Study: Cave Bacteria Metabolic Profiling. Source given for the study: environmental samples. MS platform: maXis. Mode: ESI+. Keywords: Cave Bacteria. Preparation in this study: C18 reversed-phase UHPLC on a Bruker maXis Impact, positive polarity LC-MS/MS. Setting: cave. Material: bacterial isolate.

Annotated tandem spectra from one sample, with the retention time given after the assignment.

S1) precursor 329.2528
110.0727:14 115.0872:25[C5H11N2O+] 116.0701:48[C5H10NO2+] 130.0964:22[C5H12N3O+ loss of C11H21NO2] 158.0919:100[C6H12N3O2+ loss of C10H21NO] 175.1194:60[C6H15N4O2+ loss of C10H18O] 269.2258:21 270.2066:41[C15H28NO3+ loss of CH5N3] 312.2320:35[C16H30N3O3+ loss of NH3] 329.2540:52[C16H33N4O3+ (precursor)]
ID: C16H32N4O3, [M+H]+: C10:0 N-Acyl Arginine or an isomer (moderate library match). CCCCCCCCCC(=O)NC(CCCN=C(N)N)C(=O)O. RT = 4.6 min

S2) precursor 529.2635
130.0655:8[C9H8N+] 227.1180:83[C14H15N2O+] 228.1212:13 229.1540:15[C11H21N2O3+] 255.1129:100[C15H15N2O2+] 256.1158:16 283.1073:26 284.1099:6
ID: Ion formula C27H37N4O7+; adduct and structure open. Another ion of the same compound would help confirm this. RT = 4.4 min

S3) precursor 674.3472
147.0778:12[C5H11N2O3+] 215.1395:20[C10H19N2O3+] 227.1022:6 233.1282:12[C13H17N2O2+] 244.1291:100 245.1318:14 261.1233:7[C14H17N2O3+] 268.1653:7[C13H22N3O3+] 504.2426:18 505.2472:6
ID: Ion C32H48N7O9+, likely [M+H]+ of C32H47N7O9; structure open. RT = 2.4 min.
Ranked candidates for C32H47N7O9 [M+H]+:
- CC(N)C(=O)NC(C(=O)N1CCCC1C(=O)NC(Cc1ccc(O)cc1)C(=O)N1CCCC1C(=O)NC(CCC(N)=O)C(=O)O)C(C)C (0.51)
- other (0.49)

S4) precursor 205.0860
91.0551:15[C7H7+ loss of C5H6O3] 93.0352:16[C6H5O+ loss of C6H8O2] 129.9742:11 131.0574:13 132.9758:13 133.0721:12 147.9681:12 149.0242:100[C8H5O3+ loss of C4H8] 157.0173:11 192.1590:11
ID: Ion formula C12H13O3+; adduct and structure open. RT = 7.1 min

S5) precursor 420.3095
103.0528:21[C8H7+] 120.0808:100[C8H10N+] 120.1355:7 121.0871:7 121.1042:8 123.0837:8 131.0518:10 166.0847:51[C9H12NO2+] 167.0876:10 355.1906:6
ID: Ion C25H42NO4+, likely [M+H]+ of C25H41NO4; structure open. Likely class: Carboxylic acids and derivatives. RT = 6.6 min.
Ranked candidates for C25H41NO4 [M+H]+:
- CCCCCCCC(O)CCCCCCCC(=O)NC(Cc1ccccc1)C(=O)O (in silico) (0.05)
- O=C(CCCCCCCCCCCCCCCO)NC(Cc1ccccc1)C(=O)O (in silico) (0.05)
- CC(O)CCCCCCCCCCCCCC(=O)NC(Cc1ccccc1)C(=O)O (in silico) (0.03)
- other (0.87)

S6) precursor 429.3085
144.0811:7[C10H10N+] 146.0617:31[C9H8NO+] 159.0915:13[C10H11N2+] 160.1001:7 188.0699:100[C11H10NO2+] 189.0733:14 190.0762:8 205.0951:7[C11H13N2O2+] 242.2449:7 285.1772:8
ID: Ion C26H41N2O3+, likely [M+H]+ of C26H40N2O3; structure open. RT = 7.8 min.
Ranked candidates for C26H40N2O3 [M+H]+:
- 3-(1H-indol-3-yl)-2-(pentadecanoylamino)propanoic acid, CCCCCCCCCCCCCCC(=O)NC(Cc1c[nH]c2ccccc12)C(=O)O (in silico) (0.19)
- other (0.81)

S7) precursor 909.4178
215.1394:100[C10H19N2O3+] 216.1420:14 338.1340:6 455.2128:32 456.2152:9
ID: Ion formula C40H61N8O16+; adduct and structure open. RT = 2.4 min.
Ranked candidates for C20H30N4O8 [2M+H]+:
- CC(C)C(NC(=O)C1CCCN1C(=O)C(CCC(=O)O)NC(=O)C1CCC(=O)N1)C(=O)O (in silico) (0.21)
- other (0.79)

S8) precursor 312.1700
123.0914:4[C7H11N2+ loss of C11H11NO2] 149.1067:58[C9H13N2+ loss of C9H9NO2] 150.1099:10 163.1236:7[C10H15N2+ loss of C8H7NO2] 164.1310:100 165.1353:22 266.1639:8[C17H20N3+ loss of CH2O2] 276.1499:5[C18H18N3+ loss of 2 H2O] 294.1578:23[C18H20N3O+ loss of H2O] 295.1612:5
ID: Ion formula C18H22N3O2+; adduct and structure open. RT = 4.9 min

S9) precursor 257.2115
81.0706:24[C6H9+ loss of C9H20O3] 93.0697:35[C7H9+ loss of C8H20O3] 95.0855:81[C7H11+ loss of C8H18O3] 105.0704:44[C8H9+ loss of C7H20O3] 107.0857:30[C8H11+ loss of C7H18O3] 109.1015:100[C8H13+ loss of C7H16O3] 119.0849:46[C9H11+ loss of C6H18O3] 121.1013:24[C9H13+ loss of C6H16O3] 123.1172:52[C9H15+ loss of C6H14O3] 147.1160:39
ID: Ion formula C15H29O3+; adduct and structure open. RT = 6.2 min

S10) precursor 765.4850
169.1329:13[C9H17N2O+] 197.1281:9 211.1431:14 213.1602:22[C11H21N2O2+] 229.1540:21 244.1292:100 245.1304:15 310.2121:14 423.2953:8 440.2495:25
ID: Ion C37H65N8O9+, likely [M+H]+ of C37H64N8O9; structure open. RT = 3.7 min

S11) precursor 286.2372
95.0854:15[C7H11+ loss of C9H21NO3] 107.0841:16[C8H11+ loss of C8H21NO3] 109.0999:19[C8H13+ loss of C8H19NO3] 121.1009:15[C9H13+ loss of C7H19NO3] 222.2247:17 250.2167:67[C16H28NO+ loss of 2 H2O] 251.2159:25 268.2263:100[C16H30NO2+ loss of H2O] 269.2286:22 286.2349:18[C16H32NO3+ (precursor)]
ID: Best ion formula, uncertain: C16H32NO3+. RT = 4.5 min

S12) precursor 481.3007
116.0714:31[C5H10NO2+] 128.1079:16[C7H14NO+] 169.1348:19[C9H17N2O+] 183.1486:100[C10H19N2O+] 197.1281:18[C10H17N2O2+] 211.1437:51[C11H19N2O2+] 229.1536:38[C11H21N2O3+] 253.1543:35[C13H21N2O3+] 263.1385:24[C14H19N2O3+] 326.2042:16[C16H28N3O4+ loss of C8H13NO2]
ID: Ion C24H41N4O6+, likely [M+H]+ of C24H40N4O6; structure open. RT = 4.2 min

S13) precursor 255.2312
79.0554:31[C6H7+ loss of C10H24O2] 81.0687:32[C6H9+ loss of C10H22O2] 93.0704:35[C7H9+ loss of C9H22O2] 97.0648:35[C6H9O+ loss of C10H22O] 97.1025:39[C7H13+ loss of C9H18O2] 105.0707:36[C8H9+ loss of C8H22O2] 107.0861:66[C8H11+ loss of C8H20O2] 121.1011:100[C9H13+ loss of C7H18O2] 135.1169:61[C10H15+ loss of C6H16O2] 139.1111:27[C9H15O+ loss of C7H16O]
ID: Ion formula C16H31O2+; adduct and structure open. RT = 6.5 min

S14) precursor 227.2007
81.0675:34 91.0551:38[C7H7+ loss of C7H20O2] 93.0706:100[C7H9+ loss of C7H18O2] 95.0833:35 97.0650:59[C6H9O+ loss of C8H18O] 97.1020:64[C7H13+ loss of C7H14O2] 107.0854:52[C8H11+ loss of C6H16O2] 109.1006:67[C8H13+ loss of C6H14O2] 121.1009:46[C9H13+ loss of C5H14O2] 135.1173:36
ID: Ion formula C14H27O2+; adduct and structure open. RT = 5.6 min

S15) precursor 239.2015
81.0713:33[C6H9+ loss of C9H18O2] 91.0522:33 93.0701:31[C7H9+ loss of C8H18O2] 95.0863:100[C7H11+ loss of C8H16O2] 105.0698:64[C8H9+ loss of C7H18O2] 109.1021:74[C8H13+ loss of C7H14O2] 119.0850:35[C9H11+ loss of C6H16O2] 123.1181:32[C9H15+ loss of C6H12O2] 133.1027:66 147.1174:43
ID: Ion formula C15H27O2+; adduct and structure open. RT = 6.2 min

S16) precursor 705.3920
186.1232:14[C8H16N3O2+] 211.1448:15[C11H19N2O2+] 229.1552:18[C11H21N2O3+] 247.1442:18[C14H19N2O2+] 263.1388:40[C14H19N2O3+] 326.2058:14 360.1913:100 361.1941:31 507.2592:58 508.2618:17
ID: Ion C38H53N6O7+, likely [M+H]+ of C38H52N6O7; structure open. RT = 4.2 min

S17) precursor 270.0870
105.0668:5 120.0869:5 140.0481:17[C10H6N+ loss of C4H6N2O3] 167.0602:100[C11H7N2+ loss of C3H5NO3] 168.0630:14 185.0707:73[C11H9N2O+ loss of C3H3NO2] 186.0745:13 195.0540:10[C12H7N2O+ loss of C2H5NO2] 213.0650:11[C12H9N2O2+ loss of C2H3NO] 224.0821:9[C13H10N3O+ loss of CH2O2]
ID: Ion C14H12N3O3+, likely [M+H]+ of C14H11N3O3; structure open. RT = 4.6 min.
Ranked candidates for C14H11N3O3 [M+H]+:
- O=C(O)CNC(=O)c1cc2c(cn1)[nH]c1ccccc12 (in silico) (0.09)
- O=C(O)CNC(=O)c1nccc2c1[nH]c1ccccc12 (in silico) (0.08)
- other (0.83)

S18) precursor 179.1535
91.0547:14[C7H7+ loss of C4H12N2] 95.0605:13[C5H7N2+ loss of C6H12] 121.0748:100[C7H9N2+ loss of C4H10] 122.0820:28 136.0990:66 137.1074:32[C8H13N2+ loss of C3H6] 139.0890:17 151.1226:13[C9H15N2+ loss of C2H4] 163.1241:17[C10H15N2+ loss of CH4] 179.1550:55[C11H19N2+ (precursor)]
ID: Ion C11H19N2+, likely [M+H]+ of C11H18N2; structure open. RT = 5.5 min.
Ranked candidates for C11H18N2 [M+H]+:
- triethylmethylpyrazine, CCc1nc(CC)c(CC)nc1C (0.04)
- CCC(C)c1cnc(C(C)C)cn1 (0.04)
- 4-N-ethyl-4-N-propylbenzene-1,4-diamine, CCCN(CC)c1ccc(N)cc1 (0.03)
- other (0.89)

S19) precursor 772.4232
169.0976:12[C8H13N2O2+] 213.1593:11[C11H21N2O2+] 217.1330:21[C13H17N2O+] 229.1544:10[C11H21N2O3+] 245.1145:100 246.1174:13 489.2346:28 490.2371:9 560.2713:11 772.4235:10[C38H58N7O10+ (precursor)]
ID: Ion C38H58N7O10+, likely [M+H]+ of C38H57N7O10; structure open. RT = 3.6 min

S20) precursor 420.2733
120.0838:11 123.0437:12[C7H7O2+] 123.1165:11[C9H15+] 136.0762:100[C8H10NO+] 137.0791:9 147.0460:15[C9H7O2+] 147.1189:9 165.0560:64[C9H9O3+] 166.0871:12[C9H12NO2+] 182.0818:60[C9H12NO3+]
ID: Ion C24H38NO5+, likely [M+H]+ of C24H37NO5; structure open. RT = 5.7 min.
Ranked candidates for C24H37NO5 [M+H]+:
- CCCCCCCCCCCCC(=O)CC(=O)NC(Cc1ccc(O)cc1)C(=O)O (0.44)
- 2-(dodecanoylamino)-3-(4-propanoyloxyphenyl)propanoic acid, CCCCCCCCCCCC(=O)NC(Cc1ccc(OC(=O)CC)cc1)C(=O)O (0.05)
- other (0.51)

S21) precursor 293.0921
128.0500:15[C9H6N+ loss of C8H7NO3] 132.0442:40[C8H6NO+ loss of C9H7NO2] 144.0443:42[C9H6NO+ loss of C8H7NO2] 146.0602:31[C9H8NO+ loss of C8H5NO2] 162.0549:58[C9H8NO2+ loss of C8H5NO] 223.0865:18[C14H11N2O+ loss of C3H2O2] 233.0713:42[C15H9N2O+ loss of C2H4O2] 247.0865:30[C16H11N2O+ loss of CH2O2] 251.0814:15[C15H11N2O2+ loss of C2H2O] 293.0917:100[C17H13N2O3+ (precursor)]
ID: Ion formula C17H13N2O3+; adduct and structure open. RT = 4.1 min

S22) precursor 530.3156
86.0975:40[C5H12N+] 129.1028:25[C6H13N2O+] 143.1185:21[C7H15N2O+] 171.1130:51[C8H15N2O2+] 175.1085:68[C7H15N2O3+] 201.1238:24[C9H17N2O3+] 203.1031:100[C8H15N2O4+] 215.1386:23[C10H19N2O3+] 244.1638:20[C11H22N3O3+] 288.1918:80[C13H26N3O4+]
ID: Ion C24H44N5O8+, likely [M+H]+ of C24H43N5O8; structure open. RT = 2.4 min

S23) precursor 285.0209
83.0622:18[C4H7N2+] 92.0505:37[C6H6N+ loss of C4H4ClN3O2S] 108.0455:53[C6H6NO+ loss of C4H4ClN3OS] 110.0716:100[C5H8N3+ loss of C5H2ClNO2S] 116.0719:30 120.0808:47[C8H10N+ loss of C2ClN3O2S] 130.0654:31[C9H8N+ loss of CH2ClN3O2S] 156.0114:30[C6H6NO2S+ loss of C4H4ClN3] 178.1336:52 223.1542:26
ID: Ion C10H10ClN4O2S+, likely [M+H]+ of C10H9ClN4O2S; structure open. RT = 3.3 min.
Ranked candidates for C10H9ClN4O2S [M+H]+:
- Sulfachloropyridazine, Nc1ccc(S(=O)(=O)Nc2ccc(Cl)nn2)cc1 (0.28)
- Sulfaclozine, Nc1ccc(S(=O)(=O)Nc2cncc(Cl)n2)cc1 (0.10)
- other (0.62)

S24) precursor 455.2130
167.0818:9[C8H11N2O2+] 169.1342:9[C9H17N2O+] 181.0972:13[C9H13N2O2+] 183.1492:10[C10H19N2O+] 195.0773:9[C9H11N2O3+] 209.0924:9[C10H13N2O3+] 213.0870:8[C9H13N2O4+] 215.1388:100[C10H19N2O3+] 216.1421:11 229.1186:8[C10H17N2O4+]
ID: Ion C20H31N4O8+, likely [M+H]+ of C20H30N4O8; structure open. RT = 2.4 min.
Ranked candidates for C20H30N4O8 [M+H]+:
- CC(C)C(NC(=O)C1CCCN1C(=O)C(CCC(=O)O)NC(=O)C1CCC(=O)N1)C(=O)O (in silico) (0.16)
- other (0.84)

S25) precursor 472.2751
127.0872:33[C6H11N2O+] 147.0766:20[C5H11N2O3+] 155.0810:62[C7H11N2O2+] 169.1340:100[C9H17N2O+] 183.1494:24[C10H19N2O+] 197.1283:43[C10H17N2O2+] 226.1561:35[C11H20N3O2+] 229.1545:20[C11H21N2O3+] 244.1289:48[C10H18N3O4+] 302.1699:31
ID: Ion C21H38N5O7+, likely [M+H]+ of C21H37N5O7; structure open. Likely class: Polypeptides. RT = 2.6 min

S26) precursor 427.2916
155.0819:13[C7H11N2O2+] 169.1343:26[C9H17N2O+] 183.1495:21[C10H19N2O+] 185.1651:17[C10H21N2O+] 186.1228:7[C8H16N3O2+] 197.1286:14[C10H17N2O2+] 211.1447:27[C11H19N2O2+] 215.1396:100[C10H19N2O3+] 216.1421:12 284.1237:14[C12H18N3O5+ loss of C9H21N]
ID: Ion C21H39N4O5+, likely [M+H]+ of C21H38N4O5; structure open. Likely class: Polypeptides. RT = 3.1 min.
Ranked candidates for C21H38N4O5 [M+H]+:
- CC(C)CC(NC(=O)C(N)C(C)C)C(=O)N1CCCC1C(=O)NC(C(=O)O)C(C)C (0.23)
- CCC(C)C(NC(=O)C(N)C(C)C)C(=O)N1CCCC1C(=O)NC(C(=O)O)C(C)C (in silico) (0.09)
- other (0.68)

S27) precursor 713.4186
129.1025:11[C6H13N2O+] 198.1241:14[C9H16N3O2+] 226.1195:95[C10H16N3O3+] 227.1217:10 339.2030:29 469.2304:10 486.2558:91 487.2583:26 502.2522:8[C21H36N5O9+] 713.4197:100[C32H57N8O10+ (precursor)]
ID: Ion formula C32H57N8O10+; adduct and structure open. Likely class: Carboxylic acids and derivatives. RT = 2.6 min

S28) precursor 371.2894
84.0444:17[C4H6NO+] 85.0627:12 86.0976:13[C5H12N+] 121.0414:13[C6H5N2O+] 129.0674:28[C5H9N2O2+] 129.1032:16[C6H13N2O+] 130.0502:100[C5H8NO3+] 147.0775:19[C5H11N2O3+] 159.0664:12[C7H11O4+] 167.0768:17
ID: Ion formula C20H39N2O4+; adduct and structure open. RT = 6.5 min
